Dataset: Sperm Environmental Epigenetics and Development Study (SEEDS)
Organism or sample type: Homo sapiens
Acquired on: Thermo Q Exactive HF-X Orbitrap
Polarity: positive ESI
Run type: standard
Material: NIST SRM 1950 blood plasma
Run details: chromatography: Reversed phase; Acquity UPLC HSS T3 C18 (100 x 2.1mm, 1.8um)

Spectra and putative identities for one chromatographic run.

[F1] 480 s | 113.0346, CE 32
- 67.0546  3
- 68.0492  2
- 69.0447  5 C3H5N2+ loss of CO2
- 70.0289  19 C3H4NO+ loss of HNCO
- 82.0292  3
- 95.0246  2 C4H3N2O+ loss of H2O
- 95.0863  2
- 96.0080  14 C4H2NO2+ loss of NH3
- 99.0038  3
- 113.0350  100 C4H5N2O2+ (precursor)
Identity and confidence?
Level 3: C4H4N2O2 | [M+H]+ | Uracil or isomer | O=c1cc[nH]c(=O)[nH]1

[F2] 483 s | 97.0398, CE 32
- 55.0183  3 C3H3O+ loss of CH2N2
- 55.0547  5
- 64.9274  2
- 69.0337  6
- 69.0449  26 C3H5N2+ loss of CO
- 69.0701  5
- 79.0542  8
- 95.0241  3
- 97.0401  100 C4H5N2O+ (precursor)
Identity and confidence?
Ion C4H5N2O+, likely [M+H]+ of C4H4N2O; structure open. Confidence 0.92.
Chance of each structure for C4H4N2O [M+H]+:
- 1H-imidazole-5-carbaldehyde, O=Cc1cnc[nH]1 46%
- not listed 54%

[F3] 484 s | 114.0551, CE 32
- 55.0183  15 C3H3O+ loss of C2H5NO
- 68.0499  40 C4H6N+ loss of CH2O2
- 69.0699  34
- 79.0547  36
- 82.0287  66 C4H4NO+ loss of CH4O
- 86.0600  25 C4H8NO+ loss of CO
- 86.0712  37
- 96.0439  17 C5H6NO+ loss of H2O
- 96.0811  43
- 114.0530  100
What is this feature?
Ion C5H8NO2+, likely [M+H]+ of C5H7NO2; structure open. Confidence 0.97.
Chance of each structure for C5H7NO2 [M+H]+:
- N-Methylsuccinimide, CN1C(=O)CCC1=O 12%
- not listed 88%

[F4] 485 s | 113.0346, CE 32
- 67.0543  3
- 69.0449  5 C3H5N2+ loss of CO2
- 70.0289  21 C3H4NO+ loss of HNCO
- 82.0293  3
- 95.0239  3 C4H3N2O+ loss of H2O
- 95.0493  3
- 95.0858  2
- 96.0079  15 C4H2NO2+ loss of NH3
- 99.0032  3
- 113.0349  100 C4H5N2O2+ (precursor)
Best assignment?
Ion C4H5N2O2+, likely [M+H]+ of C4H4N2O2; structure open. Class: Diazines. Confidence 1.00.
Chance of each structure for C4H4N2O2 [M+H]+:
- Uracil, O=c1cc[nH]c(=O)[nH]1 48%
- not listed 52%

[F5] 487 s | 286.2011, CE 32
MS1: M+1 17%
- 60.0810  8 C3H10N+
- 85.0284  100 C4H5O2+
- 97.1013  5 C7H13+ loss of C8H15NO4
- 227.1278  20 C12H19O4+ loss of C3H9N
- 286.2010  88 C15H28NO4+ (precursor)
Annotation?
Composition C15H28NO4+; not identified further. Class: Fatty Acyls. Confidence 1.00.

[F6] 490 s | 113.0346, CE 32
- 67.0545  3
- 68.0496  3
- 69.0451  3 C3H5N2+ loss of CO2
- 70.0289  19 C3H4NO+ loss of HNCO
- 82.0286  3
- 85.0760  3
- 95.0241  2 C4H3N2O+ loss of H2O
- 96.0079  15 C4H2NO2+ loss of NH3
- 99.0039  3
- 113.0351  100 C4H5N2O2+ (precursor)
Identity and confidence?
Ion C4H5N2O2+, likely [M+H]+ of C4H4N2O2; structure open. Class: Diazines. Confidence 0.98.
Chance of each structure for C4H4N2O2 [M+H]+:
- Uracil, O=c1cc[nH]c(=O)[nH]1 47%
- not listed 53%

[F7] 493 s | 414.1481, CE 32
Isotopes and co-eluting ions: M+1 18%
- 172.0960  6 C8H14NO3+
- 221.0583  4
- 221.1075  100 C15H13N2+ loss of C6H11NO4S
- 247.1248  14
- 269.0760  13
- 366.1823  32 C21H24N3O3+ loss of OS
- 414.1484  58 C21H24N3O4S+ (precursor)
Best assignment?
Ion C21H24N3O4S+, likely [M+H]+ of C21H23N3O4S; structure open. Class: Benzothiazepines. Confidence 0.97.
Chance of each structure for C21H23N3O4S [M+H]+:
- O=C(O)COCCN1CCN(C2=Nc3ccccc3S(=O)c3ccccc32)CC1 (in silico) 20%
- not listed 80%

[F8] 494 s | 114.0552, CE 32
- 68.0497  68 C4H6N+ loss of CH2O2
- 69.0702  43
- 79.0539  50
- 82.0285  96 C4H4NO+ loss of CH4O
- 86.0602  42 C4H8NO+ loss of CO
- 86.0719  37
- 96.0442  19 C5H6NO+ loss of H2O
- 96.0814  59
- 97.0652  26
- 114.0531  100
Which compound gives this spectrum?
Ion C5H8NO2+, likely [M+H]+ of C5H7NO2; structure open. Confidence 0.97.
Chance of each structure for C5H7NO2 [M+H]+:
- N-Methylsuccinimide, CN1C(=O)CCC1=O 12%
- not listed 88%

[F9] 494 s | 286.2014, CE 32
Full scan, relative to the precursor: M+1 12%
- 60.0807  9 C3H10N+
- 80.9487  4
- 84.9598  11
- 85.0285  95 C4H5O2+
- 97.1020  5 C7H13+ loss of C8H15NO4
- 99.0436  6 C5H7O2+ loss of C10H21NO2
- 132.9889  5
- 227.1280  19 C12H19O4+ loss of C3H9N
- 257.8774  5
- 286.2016  100 C15H28NO4+ (precursor)
Which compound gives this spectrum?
Lipid: CAR 8:1 (C15H27NO4, [M+H]+).

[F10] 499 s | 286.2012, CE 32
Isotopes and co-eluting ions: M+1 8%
- 60.0808  8 C3H10N+
- 84.9597  6
- 85.0285  100 C4H5O2+
- 97.1011  8 C7H13+ loss of C8H15NO4
- 227.1275  19 C12H19O4+ loss of C3H9N
- 286.2013  88 C15H28NO4+ (precursor)
Which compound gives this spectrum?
Fragments are those of a acylcarnitine. Mass fits CAR 8:1, C15H27NO4, as [M+H]+.

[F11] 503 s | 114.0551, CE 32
- 68.0497  51 C4H6N+ loss of CH2O2
- 69.0700  39
- 72.0446  15 C3H6NO+ loss of C2H2O
- 79.0542  45
- 82.0287  88 C4H4NO+ loss of CH4O
- 86.0601  25 C4H8NO+ loss of CO
- 86.0717  29
- 96.0810  36
- 97.0649  17
- 114.0536  100
Annotation?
Ion C5H8NO2+, likely [M+H]+ of C5H7NO2; structure open. Confidence 0.97.
Chance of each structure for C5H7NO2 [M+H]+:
- N-Methylsuccinimide, CN1C(=O)CCC1=O 12%
- not listed 88%

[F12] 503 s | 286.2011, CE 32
- 83.0335  11
- 84.9599  27
- 85.0284  100 C4H5O2+
- 99.0437  16 C5H7O2+ loss of C10H21NO2
- 220.8845  20
- 227.1269  24
- 240.8658  12
- 286.2030  98 C15H28NO4+ (precursor)
Which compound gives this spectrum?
Composition C15H28NO4+; not identified further. Confidence 0.94.
